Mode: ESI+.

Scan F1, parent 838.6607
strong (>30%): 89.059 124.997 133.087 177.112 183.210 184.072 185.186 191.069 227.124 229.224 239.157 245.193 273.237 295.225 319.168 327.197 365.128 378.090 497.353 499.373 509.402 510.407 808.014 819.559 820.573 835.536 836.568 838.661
Level 4: C49H93NO7P+. RT = 538 s.
Peaks: 183.210 = C13H27+; 184.072 = C5H15NO4P+; 191.069 = C11H11O3+; 295.225 = C18H31O3+; 319.168 = C22H23O2+; 327.197 = C24H25N+•; 499.373 = C25H56O7P+; 510.407 = C30H57NO3P+; 838.661 = precursor

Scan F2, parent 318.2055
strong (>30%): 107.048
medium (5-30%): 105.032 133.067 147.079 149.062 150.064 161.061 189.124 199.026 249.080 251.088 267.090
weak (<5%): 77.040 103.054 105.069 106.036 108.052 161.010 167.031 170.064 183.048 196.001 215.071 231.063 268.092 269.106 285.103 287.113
Ion formula C19H28NO3+; adduct and structure open. Estimated probability 0.96. RT = 315 s.
Peaks: 103.054 = C8H7+; 105.032 = C7H5O+; 107.048 = C7H7O+; 147.079 = C10H11O+

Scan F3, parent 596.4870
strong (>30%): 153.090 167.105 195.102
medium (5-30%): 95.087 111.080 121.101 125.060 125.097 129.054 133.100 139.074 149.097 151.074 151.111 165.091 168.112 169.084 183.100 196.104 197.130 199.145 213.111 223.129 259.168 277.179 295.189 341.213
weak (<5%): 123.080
C35H66NO6+; most likely C35H62O6 as [M+NH4]+. No structure assigned. Estimated probability 0.92. RT = 647 s.
Peaks: 111.080 = C7H11O+; 121.101 = C9H13+; 123.080 = C8H11O+; 125.060 = C7H9O2+; 125.097 = C8H13O+; 129.054 = C6H9O3+; 133.100 = C10H13+; 151.074 = C9H11O2+; 151.111 = C10H15O+; 153.090 = C9H13O2+; 165.091 = C10H13O2+; 195.102 = C11H15O3+; 213.111 = C11H17O4+; 259.168 = C17H23O2+; 277.179 = C17H25O3+; 295.189 = C17H27O4+

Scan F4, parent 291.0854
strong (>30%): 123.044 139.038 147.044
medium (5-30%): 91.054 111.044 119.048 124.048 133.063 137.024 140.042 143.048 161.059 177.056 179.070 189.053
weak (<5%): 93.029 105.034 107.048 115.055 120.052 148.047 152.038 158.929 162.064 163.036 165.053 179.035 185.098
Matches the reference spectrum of epicatechin. Formula C15H14O6, ion [M+H]+, structure Oc1cc(O)c2c(c1)OC(c1ccc(O)c(O)c1)C(O)C2. Ambiguous: 3`,4,4`,5,7-Pentahydroxyflavan (Oc1cc(O)c2c(c1)OC(c1ccc(O)c(O)c1)CC2O) fits too. Class: Phenylpropanoids and polyketides / Flavonoids. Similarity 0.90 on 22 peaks. RT = 184 s.
Peaks: 111.044 = C6H7O2+; 119.048 = C8H7O+; 123.044 = C7H7O2+; 133.063 = C9H9O+; 139.038 = C7H7O3+; 143.048 = C10H7O+; 147.044 = C9H7O2+; 161.059 = C10H9O2+; 179.070 = C10H11O3+

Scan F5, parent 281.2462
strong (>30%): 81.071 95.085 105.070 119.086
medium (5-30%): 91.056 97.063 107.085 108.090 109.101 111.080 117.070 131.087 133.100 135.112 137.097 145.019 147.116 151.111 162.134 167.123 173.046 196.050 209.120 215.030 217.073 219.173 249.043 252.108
Ion formula C18H33O2+; adduct and structure open. Estimated probability 0.98. RT = 433 s.
Peaks: 95.085 = C7H11+; 105.070 = C8H9+; 107.085 = C8H11+; 109.101 = C8H13+; 111.080 = C7H11O+; 117.070 = C9H9+; 119.086 = C9H11+; 133.100 = C10H13+; 147.116 = C11H15+; 151.111 = C10H15O+; 219.173 = C15H23O+

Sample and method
Sample origin: Homo sapiens
MS platform: maXis
Study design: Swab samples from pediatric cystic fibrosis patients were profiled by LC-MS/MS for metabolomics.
Method: maXis LC-MS/MS
Clinical group: pediatric cystic fibrosis
Project: Pediatric CF samples
